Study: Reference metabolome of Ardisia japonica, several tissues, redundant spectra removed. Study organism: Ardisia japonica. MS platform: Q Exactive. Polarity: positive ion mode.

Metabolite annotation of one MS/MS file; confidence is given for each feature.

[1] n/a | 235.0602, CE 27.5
strong (>30%): 189.0546 [C11H9O3+ loss of CH2O2] 161.0597 [C10H9O2+ loss of C2H2O3] 217.0495 [C12H9O4+ loss of H2O]
medium (5-30%): 133.0649 [C9H9O+] 235.0600 [C12H11O5+ precursor] 105.0703 [C8H9+] 145.0648 [C10H9O+ loss of C2H2O4] 163.0754 [C10H11O2+ loss of C2O3] 115.0545 [C9H7+] 79.0549 [C6H7+]
weak (<5%): 117.0702 [C9H9+] 207.0652 [C11H11O4+ loss of CO]
The ion is C12H11O5+.

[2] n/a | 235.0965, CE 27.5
strong (>30%): 193.0860 [C11H13O3+ loss of C2H2O] 161.0597 [C10H9O2+ loss of C3H6O2]
medium (5-30%): 235.0964 [C13H15O4+ precursor] 133.0649 [C9H9O+] 105.0703 [C8H9+] 115.0545 [C9H7+]
The ion is C13H15O4+.

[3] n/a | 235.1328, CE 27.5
strong (>30%): 151.0753 [C9H11O2+ loss of C5H8O] 235.1326 [C14H19O3+ precursor] 217.1222 [C14H17O2+ loss of H2O] 157.1012 [C12H13+ loss of C2H6O3] 203.1065 [C13H15O2+ loss of CH4O] 189.1272 [C13H17O+ loss of CH2O2]
medium (5-30%): 129.0699 [C10H9+] 142.0778 [C11H10+•] 188.0830 [C12H12O2+•] 193.0858 [C11H13O3+ loss of C3H6] 161.0597 [C10H9O2+ loss of C4H10O] 167.0705 [C9H11O3+ loss of C5H8] 175.0756 [C11H11O2+ loss of C3H8O] 185.0962 [C13H13O+ loss of CH6O2] 202.0989 [C13H14O2+•] 121.0651 [C8H9O+] 175.1120 [C12H15O+ loss of C2H4O2] 174.0677 [C11H10O2+•]
The ion is C14H19O3+.

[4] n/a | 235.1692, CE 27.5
strong (>30%): 147.1168 [C11H15+ loss of C4H8O2]
medium (5-30%): 125.0962 [C8H13O+] 217.1586 [C15H21O+ loss of H2O] 105.0703 [C8H9+] 71.0498 [C4H7O+] 119.0858 [C9H11+] 235.1688 [C15H23O2+ precursor] 145.1013 [C11H13+ loss of C4H10O2] 89.0602 107.0859 [C8H11+] 159.1168 [C12H15+ loss of C3H8O2] 165.1280 [C11H17O+ loss of C4H6O] 175.1116 [C12H15O+ loss of C3H8O] 147.0806 [C10H11O+ loss of C5H12O] 57.0706 [C4H9+]
weak (<5%): 81.0704 [C6H9+] 109.0652 [C7H9O+] 91.0548 [C7H7+]
The ion is C15H23O2+.

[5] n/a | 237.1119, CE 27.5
strong (>30%): 219.1017 [C13H15O3+ loss of H2O] 189.0909 [C12H13O2+ loss of CH4O2]
medium (5-30%): 174.0675 [C11H10O2+•] 201.0912 [C13H13O2+ loss of 2 H2O] 131.0860 [C10H11+] 85.0290 [C4H5O2+] 81.0705 [C6H9+] 129.0699 [C10H9+] 159.0808 [C11H11O+ loss of C2H6O3] 141.0699 [C11H9+ loss of C2H8O4] 157.0648 [C11H9O+ loss of C2H8O3] 151.1119 [C10H15O+ loss of C3H2O3] 93.0703 [C7H9+] 177.0548 [C10H9O3+ loss of C3H8O] 107.0861 [C8H11+] 133.1012 [C10H13+] 158.0727 201.1638
The ion is C13H17O4+.

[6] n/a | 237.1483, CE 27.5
strong (>30%): 237.1483 [C14H21O3+ precursor] 149.0596 [C9H9O2+ loss of C5H12O] 167.0702 [C9H11O3+ loss of C5H10]
medium (5-30%): 121.0650 [C8H9O+] 219.1376 [C14H19O2+ loss of H2O] 107.0495 [C7H7O+] 91.0548 [C7H7+] 135.0441 [C8H7O2+] 137.0598 [C8H9O2+] 134.0363 [C8H6O2+•] 71.0863 [C5H11+] 163.0756 [C10H11O2+ loss of C4H10O] 93.0703 [C7H9+]
weak (<5%): 105.0701 [C8H9+] 109.0650 [C7H9O+] 177.0907 [C11H13O2+ loss of C3H8O] 177.1274 [C12H17O+ loss of C2H4O2] 135.0805 [C9H11O+]
The ion is C14H21O3+.

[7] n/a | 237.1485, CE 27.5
strong (>30%): 163.0754 [C10H11O2+ loss of C4H10O] 137.0597 [C8H9O2+] 237.1485 [C14H21O3+ precursor] 219.1380 [C14H19O2+ loss of H2O] 57.0344 [C3H5O+]
medium (5-30%): 95.0860 [C7H11+] 113.0964 [C7H13O+] 177.0911 [C11H13O2+ loss of C3H8O] 135.0805 [C9H11O+] 83.0134 [C4H3O2+] 93.0705 [C7H9+] 81.0706 [C6H9+] 107.0858 [C8H11+] 219.1717 117.0701 [C9H9+] 91.0548 [C7H7+] 201.1637 151.0755 [C9H11O2+ loss of C5H10O]
The ion is C14H21O3+.

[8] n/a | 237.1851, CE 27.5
strong (>30%): 71.0500 [C4H7O+] 149.1327 [C11H17+ loss of C4H8O2] 219.1743 [C15H23O+ loss of H2O] 147.1169 [C11H15+ loss of C4H10O2]
medium (5-30%): 89.0605 209.1174 127.1119 [C8H15O+] 177.0911 93.0704 [C7H9+] 145.1011 149.0966 [C10H13O+ loss of C5H12O] 237.1856 [C15H25O2+ precursor] 121.1016 [C9H13+] 105.0702 [C8H9+] 81.0705 [C6H9+] 119.0859 [C9H11+] 107.0862 [C8H11+] 111.0446 [C6H7O2+]
The ion is C15H25O2+.

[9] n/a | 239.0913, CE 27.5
strong (>30%): 177.0546 [C10H9O3+ loss of C2H6O2] 147.0440 [C9H7O2+ loss of C3H8O3]
medium (5-30%): 239.0890 [C12H15O5+ precursor] 221.0808 [C12H13O4+ loss of H2O] 179.0703 [C10H11O3+ loss of C2H4O2] 119.0494 [C8H7O+] 133.0648 [C9H9O+] 89.0604 [C4H9O2+] 161.0597 [C10H9O2+ loss of C2H6O3]
Likely formula C12H14O5 ([M+H]+, ion C12H15O5+).

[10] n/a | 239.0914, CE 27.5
strong (>30%): 177.0546 [C10H9O3+ loss of C2H6O2]
medium (5-30%): 161.0597 [C10H9O2+ loss of C2H6O3] 221.0807 [C12H13O4+ loss of H2O] 179.0702 [C10H11O3+ loss of C2H4O2] 239.0893 [C12H15O5+ precursor] 133.0648 [C9H9O+] 115.0545 [C9H7+] 147.0804 [C10H11O+ loss of C2H4O4]
weak (<5%): 175.0756 [C11H11O2+ loss of CH2O2 + H2O]
Likely formula C12H14O5 ([M+H]+, ion C12H15O5+).

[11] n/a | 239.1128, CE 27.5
strong (>30%): 85.0291 [C4H5O2+]
medium (5-30%): 145.0496 [C6H9O4+ loss of C3H10O3] 97.0289 [C5H5O2+] 127.0391 [C6H7O3+] 69.0343 [C4H5O+] 61.0293 [C2H5O2+] 57.0344 [C3H5O+] 109.0288 [C6H5O2+] 81.0342 [C5H5O+] 215.0876 197.0765
weak (<5%): 91.0397 [C3H7O3+] 115.0393 [C5H7O3+] 163.0602 [C6H11O5+ loss of C3H8O2] 189.0392 73.0292 [C3H5O2+]
Likely formula C9H18O7 ([M+H]+, ion C9H19O7+). Class: Organooxygen compounds.

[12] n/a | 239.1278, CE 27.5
strong (>30%): 177.0910 [C11H13O2+ loss of C2H6O2] 221.1171 [C13H17O3+ loss of H2O] 151.0753 [C9H11O2+ loss of C4H8O2]
medium (5-30%): 193.1223 [C12H17O2+ loss of CH2O2] 239.1266 [C13H19O4+ precursor] 145.0648 [C10H9O+ loss of C3H10O3] 55.0551 [C4H7+] 161.0961 [C11H13O+ loss of C2H6O3] 121.0649 [C8H9O+] 117.0701 [C9H9+] 109.1016 [C8H13+] 149.0960 [C10H13O+ loss of C3H6O3] 203.1064 [C13H15O2+ loss of 2 H2O] 162.0674
weak (<5%): 105.0702 [C8H9+] 95.0860 [C7H11+] 165.0910 [C10H13O2+ loss of C3H6O2] 81.0705 [C6H9+]
Likely formula C13H18O4 ([M+H]+, ion C13H19O4+).

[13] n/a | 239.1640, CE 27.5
strong (>30%): 137.0597 [C8H9O2+]
medium (5-30%): 151.0753 [C9H11O2+ loss of C5H12O] 221.1535 [C14H21O2+ loss of H2O]
The ion is C14H23O3+.

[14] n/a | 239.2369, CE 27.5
strong (>30%): 57.0707 [C4H9+] 95.0861 [C7H11+] 71.0863 [C5H11+] 81.0706 [C6H9+] 67.0550 [C5H7+]
medium (5-30%): 85.1018 [C6H13+] 109.1015 [C8H13+] 83.0862 [C6H11+] 69.0707 [C5H9+] 55.0551 [C4H7+] 97.1016 [C7H13+] 89.0602 123.1170 [C9H15+]
weak (<5%): 133.0861
The ion is C16H31O+.

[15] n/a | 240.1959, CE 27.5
strong (>30%): 196.1697 [C12H22NO+ loss of C2H4O] 240.1958 [C14H26NO2+ precursor]
The ion is C14H26NO2+.

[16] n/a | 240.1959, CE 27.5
strong (>30%): 196.1697 [C12H22NO+ loss of C2H4O] 240.1958 [C14H26NO2+ precursor]
The ion is C14H26NO2+.

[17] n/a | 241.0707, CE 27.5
strong (>30%): 69.0343 [C4H5O+] 97.0289 [C5H5O2+]
medium (5-30%): 81.0342 [C5H5O+] 127.0392 [C6H7O3+] 85.0290 [C4H5O2+] 241.0705 [C11H13O6+ precursor] 99.0446 [C5H7O2+] 109.0287 [C6H5O2+]
weak (<5%): 115.0394 [C5H7O3+]
The ion is C11H13O6+.

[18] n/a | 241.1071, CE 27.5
strong (>30%): 177.0548 [C10H9O3+ loss of C2H8O2] 223.0967 [C12H15O4+ loss of H2O] 125.0235 [C6H5O3+] 119.0858 [C9H11+] 153.0910 [C9H13O2+ loss of C3H4O3] 135.1169 [C10H15+] 205.0861 [C12H13O3+ loss of 2 H2O] 97.0290 [C5H5O2+] 93.0704 [C7H9+] 107.0859 [C8H11+] 91.0548 [C7H7+] 177.0908 [C11H13O2+ loss of CH2O2 + H2O] 79.0549 [C6H7+] 105.0703 [C8H9+] 149.0961 [C10H13O+ loss of C2H4O4]
medium (5-30%): 177.1273 135.0805 [C9H11O+] 223.1322
Likely formula C12H16O5 ([M+H]+, ion C12H17O5+).

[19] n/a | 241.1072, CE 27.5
strong (>30%): 161.0598 [C10H9O2+ loss of C2H8O3] 223.0965 [C12H15O4+ loss of H2O] 125.0236 [C6H5O3+] 179.0703 [C10H11O3+ loss of C2H6O2] 83.0134 [C4H3O2+] 205.0861 [C12H13O3+ loss of 2 H2O]
medium (5-30%): 153.0547 [C8H9O3+ loss of C4H8O2] 153.0911 [C9H13O2+ loss of C3H4O3] 177.0910 [C11H13O2+ loss of CH2O2 + H2O] 163.0754 [C10H11O2+ loss of C2H6O3] 133.0649 [C9H9O+] 241.1069 [C12H17O5+ precursor] 213.0548 113.0237 [C5H5O3+] 79.0549 [C6H7+] 81.0706 [C6H9+] 169.0649 [C12H9O+ loss of H8O4] 125.0598 [C7H9O2+]
Likely formula C12H16O5 ([M+H]+, ion C12H17O5+).

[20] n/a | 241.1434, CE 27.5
strong (>30%): 151.0753 [C9H11O2+ loss of C4H10O2] 205.1223 [C13H17O2+ loss of 2 H2O] 165.0911 [C10H13O2+ loss of C3H8O2]
medium (5-30%): 223.1328 [C13H19O3+ loss of H2O] 121.0650 [C8H9O+] 105.0702 [C8H9+] 91.0547 [C7H7+] 153.0911 [C9H13O2+ loss of C4H8O2] 181.0862 [C10H13O3+ loss of C3H8O] 71.0500 [C4H7O+] 190.0989 59.0500 [C3H7O+] 98.9757 135.0804 [C9H11O+] 150.0674
weak (<5%): 139.0389 [C7H7O3+] 79.0549 [C6H7+] 103.0546 [C8H7+]
Likely formula C13H20O4 ([M+H]+, ion C13H21O4+). Class: Benzene and substituted derivatives.
Candidates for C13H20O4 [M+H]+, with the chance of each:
  CCC(O)C(O)Cc1cc(OC)cc(OC)c1 (in silico): 13%
  none of these: 87%

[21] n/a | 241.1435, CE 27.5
strong (>30%): 135.1169 [C10H15+] 119.0858 [C9H11+] 223.1328 [C13H19O3+ loss of H2O] 159.1169 [C12H15+ loss of CH6O4] 177.1274 [C12H17O+ loss of CH2O2 + H2O] 137.0961 [C9H13O+] 107.0860 [C8H11+] 153.0911 71.0499 [C4H7O+] 163.1118 [C11H15O+ loss of C2H6O3] 93.0705 [C7H9+]
medium (5-30%): 147.0805 [C10H11O+ loss of C3H10O3] 105.0703 [C8H9+] 91.0548 [C7H7+] 121.1014 [C9H13+] 135.0806 [C9H11O+] 145.1013 [C11H13+ loss of C2H8O4] 205.1223 [C13H17O2+ loss of 2 H2O]
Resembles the [M+H-H2O]+ spectrum of Dihydroartemisinin (CC1CCC2C(C)C(O)OC3OC4(C)CCC1C32OO4, m/z 267.1591); the precursor differs by -C2H2. That gives C13H21O4+. Treat the relationship as a lead only.

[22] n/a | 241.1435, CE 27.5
strong (>30%): 121.1014 [C9H13+] 93.0704 [C7H9+]
medium (5-30%): 149.0961 [C10H13O+ loss of C3H8O3] 79.0549 [C6H7+] 91.0547 [C7H7+] 105.0703 [C8H9+] 151.0754 [C9H11O2+ loss of C4H10O2] 167.1066 [C10H15O2+ loss of C3H6O2] 131.0856 [C10H11+]
weak (<5%): 223.0970 205.1221 [C13H17O2+ loss of 2 H2O] 98.9755
Likely formula C13H20O4 ([M+H]+, ion C13H21O4+).

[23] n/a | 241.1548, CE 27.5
strong (>30%): 241.1546 [C12H21N2O3+ precursor]
medium (5-30%): 58.0660 [C3H8N+] 84.0814 [C5H10N+]
weak (<5%): 196.0971 [C10H14NO3+ loss of C2H7N] 128.1073 [C7H14NO+] 70.0659 [C4H8N+] 98.0970 [C6H12N+] 80.0504 [C5H6N+] 144.1017 [C7H14NO2+ loss of C5H7NO] 168.1021 [C9H14NO2+ loss of C3H7NO] 213.1594 [C11H21N2O2+ loss of CO]
The ion is C12H21N2O3+. Class: Carboxylic acids and derivatives.
Candidates, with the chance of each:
  N,N-dimethyl-prolyl-proline, C[N+]1(C)CCCC1C(=O)N1CCCC1C(=O)O as [M]+: 30%
  CN(C)CCC=CC(=O)N1CCCC1C(=O)O as [M+H]+ (in silico): 3%
  none of these: 67%

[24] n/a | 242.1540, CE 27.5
strong (>30%): 91.0548 [C7H7+] 242.1539 [C16H20NO+ precursor]
medium (5-30%): 181.1012 [C14H13+ loss of C2H7NO] 150.0914 [C9H12NO+ loss of C7H8]
The ion is C16H20NO+.

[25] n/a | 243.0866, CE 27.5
strong (>30%): 179.0703 [C10H11O3+ loss of CH2O2 + H2O] 163.0391 [C9H7O3+ loss of C2H8O3] 133.0650 [C9H9O+] 105.0703 [C8H9+] 161.0599 [C10H9O2+ loss of CH6O4] 151.0755 [C9H11O2+ loss of C2H4O4] 155.0704 [C8H11O3+ loss of C3H4O3] 207.0653 [C11H11O4+ loss of 2 H2O]
medium (5-30%): 79.0549 [C6H7+] 165.0548 [C9H9O3+ loss of C2H6O3] 81.0706 [C6H9+] 115.0546 [C9H7+] 147.0441 [C9H7O2+ loss of C2H8O4] 125.0599 [C7H9O2+] 197.0808 [C10H13O4+ loss of CH2O2] 55.0188 [C3H3O+] 91.0548 [C7H7+] 137.0597 [C8H9O2+]
Likely formula C11H14O6 ([M+H]+, ion C11H15O6+).

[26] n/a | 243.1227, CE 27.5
strong (>30%): 81.0705 [C6H9+] 69.0343 [C4H5O+] 85.0290 [C4H5O2+]
medium (5-30%): 127.0391 [C6H7O3+] 81.0342 [C5H5O+] 79.0549 [C6H7+] 57.0344 [C3H5O+] 97.0290 [C5H5O2+] 99.0446 [C5H7O2+] 99.0809 [C6H11O+] 83.0498 [C5H7O+] 69.0707 [C5H9+] 55.0551 [C4H7+] 95.0496 [C6H7O+] 109.0288 [C6H5O2+] 53.0394 [C4H5+] 93.0704 [C7H9+] 109.0651 [C7H9O+]
The ion is C12H19O5+.

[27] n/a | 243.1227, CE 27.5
strong (>30%): 81.0705 [C6H9+] 69.0343 [C4H5O+] 85.0290 [C4H5O2+]
medium (5-30%): 127.0391 [C6H7O3+] 81.0342 [C5H5O+] 79.0549 [C6H7+] 57.0344 [C3H5O+] 97.0290 [C5H5O2+] 99.0446 [C5H7O2+] 99.0809 [C6H11O+] 83.0498 [C5H7O+] 69.0707 [C5H9+] 55.0551 [C4H7+] 95.0496 [C6H7O+] 109.0288 [C6H5O2+] 53.0394 [C4H5+] 93.0704 [C7H9+] 109.0651 [C7H9O+]
The ion is C12H19O5+.

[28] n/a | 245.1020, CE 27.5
strong (>30%): 163.0754 [C10H11O2+ loss of CH6O4] 181.0860 [C10H13O3+ loss of CH2O2 + H2O] 135.0806 [C9H11O+]
medium (5-30%): 227.0913 [C11H15O5+ loss of H2O] 121.0650 [C8H9O+] 145.0649 [C10H9O+] 117.0702 [C9H9+] 191.0705 [C11H11O3+ loss of 3 H2O] 91.0548 [C7H7+] 209.0810 [C11H13O4+ loss of 2 H2O] 79.0550 [C6H7+] 153.0911 [C9H13O2+ loss of C2H4O4] 199.0965 [C10H15O4+ loss of CH2O2] 93.0706 [C7H9+] 147.0441 [C9H7O2+ loss of C2H10O4] 107.0861 [C8H11+] 147.0802 [C10H11O+ loss of CH6O5] 119.0860 [C9H11+]
Likely formula C11H16O6 ([M+H]+, ion C11H17O6+).

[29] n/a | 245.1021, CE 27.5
strong (>30%): 163.0754 [C10H11O2+ loss of CH6O4] 181.0859 [C10H13O3+ loss of CH2O2 + H2O] 135.0805 [C9H11O+]
medium (5-30%): 227.0913 [C11H15O5+ loss of H2O] 121.0650 [C8H9O+] 145.0648 [C10H9O+] 117.0703 [C9H9+] 209.0807 [C11H13O4+ loss of 2 H2O] 191.0703 [C11H11O3+ loss of 3 H2O] 91.0548 [C7H7+] 79.0549 [C6H7+] 199.0966 [C10H15O4+ loss of CH2O2] 107.0859 [C8H11+] 153.0910 [C9H13O2+ loss of C2H4O4] 147.0806 [C10H11O+ loss of CH6O5] 93.0706 [C7H9+] 245.1011 [C11H17O6+ precursor] 119.0858 [C9H11+]
Likely formula C11H16O6 ([M+H]+, ion C11H17O6+).
